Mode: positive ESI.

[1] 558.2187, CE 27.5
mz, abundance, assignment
67.055, 4, 
109.102, 4, 
121.065, 4, 
137.060, 5, C8H9O2+
153.055, 4, 
167.070, 11, C9H11O3+
179.070, 21, C10H11O3+
181.050, 73, C9H9O4+
181.084, 7, 
193.086, 3, 
207.065, 100, C11H11O4+
213.091, 3, 
241.087, 5, C15H13O3+
269.081, 5, C16H13O4+
273.114, 6, C16H17O4+
301.106, 6, 
333.133, 22, C18H21O6+
361.127, 21, 
379.138, 39, C19H23O8+
Annotation?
Likely formula C25H32O13 ([M+NH4]+, ion C25H36NO13+).

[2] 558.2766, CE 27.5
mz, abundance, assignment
55.019, 5, C3H3O+
61.029, 5, C2H5O2+
69.034, 28, C4H5O+
71.050, 5, C4H7O+
81.034, 19, C5H5O+
85.029, 100, C4H5O2+
87.008, 42, C3H3O3+
97.029, 34, C5H5O2+
99.045, 15, C5H7O2+
105.019, 62, C3H5O4+
109.029, 35, C6H5O2+
127.039, 85, C6H7O3+
145.050, 19, C6H9O4+
159.029, 11, C6H7O5+
160.076, 7, C10H10NO+
186.092, 21, C12H12NO+
187.097, 10, 
213.039, 6, C9H9O6+
231.050, 38, C9H11O7+
249.061, 18, C9H13O8+
343.176, 7, 
361.185, 11, 
Identity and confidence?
Composition C23H44NO14+; not identified further.

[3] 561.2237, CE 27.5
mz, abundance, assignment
72.082, 21, C4H10N+
89.108, 6, C4H13N2+
98.061, 21, C5H8NO+
107.049, 5, C7H7O+
114.092, 14, C6H12NO+
115.087, 15, C5H11N2O+
145.029, 21, C9H5O2+
151.039, 66, C8H7O3+
152.071, 2, 
177.055, 100, C10H9O3+
206.117, 8, C12H16NO2+
248.128, 5, C14H18NO3+
255.065, 4, 
265.154, 40, C14H21N2O3+
297.076, 18, C17H13O5+
323.055, 9, C18H11O6+
323.089, 2, 
341.065, 7, C18H13O7+
349.071, 17, C20H13O6+
431.113, 65, C25H19O7+
473.123, 26, C27H21O8+ loss of C4H12N2
561.223, 95, C31H33N2O8+ precursor
What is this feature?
Likely formula C31H32N2O8 ([M+H]+, ion C31H33N2O8+).

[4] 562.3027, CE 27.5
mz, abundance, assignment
70.066, 75, C4H8N+
84.082, 2, 
115.087, 4, C5H11N2O+
120.081, 50, C8H10N+
134.060, 5, C8H8NO+
136.076, 4, C8H10NO+
138.128, 4, C9H16N+
141.102, 26, C7H13N2O+
151.086, 2, 
152.094, 5, 
169.097, 5, C8H13N2O2+
181.133, 2, 
202.123, 8, C13H16NO+
209.129, 10, C11H17N2O2+
236.176, 8, C13H22N3O+
262.155, 5, C14H20N3O2+
280.166, 21, C14H22N3O3+
394.214, 2, 
415.236, 2, 
491.267, 4, C28H35N4O4+ loss of C3H5NO
562.302, 100, C31H40N5O5+ precursor
What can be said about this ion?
Composition C31H40N5O5+; not identified further.

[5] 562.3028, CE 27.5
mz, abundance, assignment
70.066, 95, C4H8N+
84.082, 7, C5H10N+
115.087, 5, C5H11N2O+
120.081, 61, C8H10N+
134.060, 7, C8H8NO+
136.076, 5, C8H10NO+
138.128, 6, C9H16N+
141.102, 30, C7H13N2O+
151.087, 2, 
152.094, 7, 
167.106, 2, 
169.097, 7, C8H13N2O2+
191.119, 2, 
202.122, 11, C13H16NO+
209.129, 10, C11H17N2O2+
228.139, 2, 
234.161, 2, 
236.175, 8, C13H22N3O+
262.156, 5, C14H20N3O2+
280.165, 24, C14H22N3O3+
415.234, 2, 
562.303, 100, C31H40N5O5+ precursor
Best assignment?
Composition C31H40N5O5+; not identified further. Likely class: Carboxylic acids and derivatives.

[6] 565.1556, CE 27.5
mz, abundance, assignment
295.060, 50, C17H11O5+
307.060, 29, C18H11O5+
321.075, 27, C19H13O5+
325.071, 53, C18H13O6+
333.075, 14, 
335.092, 19, C20H15O5+
337.071, 60, C19H13O6+
345.075, 13, 
349.071, 49, 
351.086, 24, 
361.070, 29, 
363.086, 24, 
379.082, 48, 
391.081, 49, 
409.092, 41, 
427.103, 100, C22H19O9+
481.113, 14, C25H21O10+ loss of CH8O4
499.124, 17, C25H23O11+ loss of CH6O3
511.124, 66, C26H23O11+ loss of 3 H2O
529.134, 70, C26H25O12+ loss of 2 H2O
547.145, 63, C26H27O13+ loss of H2O
565.156, 37, C26H29O14+ precursor
Annotation?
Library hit: Isoschaftoside; C26H28O14; [M+H]+; O=c1cc(-c2ccc(O)cc2)oc2c(C3OC(CO)C(O)C(O)C3O)c(O)c(C3OCC(O)C(O)C3O)c(O)c12. The isomer Schaftoside (O=c1cc(-c2ccc(O)cc2)oc2c(C3OCC(O)C(O)C3O)c(O)c(C3OC(CO)C(O)C(O)C3O)c(O)c12) fits about as well.

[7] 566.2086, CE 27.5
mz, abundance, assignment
57.034, 2, 
61.029, 5, C2H5O2+
69.034, 8, C4H5O+
81.034, 4, 
85.029, 64, C4H5O2+
91.039, 3, 
97.029, 19, C5H5O2+
99.045, 4, 
109.029, 5, C6H5O2+
119.049, 6, C8H7O+
127.039, 14, C6H7O3+
144.066, 2, 
145.050, 19, C6H9O4+
147.044, 8, C9H7O2+
163.060, 10, C6H11O5+
175.039, 39, C10H7O3+
192.042, 4, 
193.050, 2, 
207.065, 100, C11H11O4+
225.076, 58, C11H13O5+
325.113, 3, 
What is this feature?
Likely formula C23H32O15 ([M+NH4]+, ion C23H36NO15+).
Structure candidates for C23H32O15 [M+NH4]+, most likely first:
- COc1cc(C=CC(=O)O)cc(OC)c1OC1OC(COC2OC(CO)C(O)C(O)C2O)C(O)C(O)C1O (in silico) (0.15)
- COc1cc(C=CC(=O)O)cc(OC)c1OC1OC(CO)C(O)C(O)C1OC1OC(CO)C(O)C(O)C1O (in silico) (0.03)
- none of these (0.82)

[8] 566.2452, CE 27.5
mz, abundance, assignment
67.055, 8, C5H7+
79.055, 2, 
93.071, 5, C7H9+
95.086, 3, 
107.086, 5, C8H11+
109.102, 14, C8H13+
110.097, 2, 
123.081, 2, 
124.112, 6, 
134.097, 6, 
135.081, 14, C9H11O+
152.107, 96, C9H14NO+
153.091, 3, 
170.118, 100, C9H16NO2+
180.102, 5, C10H14NO2+
198.113, 27, C10H16NO3+
216.123, 89, C10H18NO4+
Best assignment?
Level 4: C24H40NO14+.

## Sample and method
Species named by the depositors: Selaginella moellendorffii
MS platform: Q Exactive
Study: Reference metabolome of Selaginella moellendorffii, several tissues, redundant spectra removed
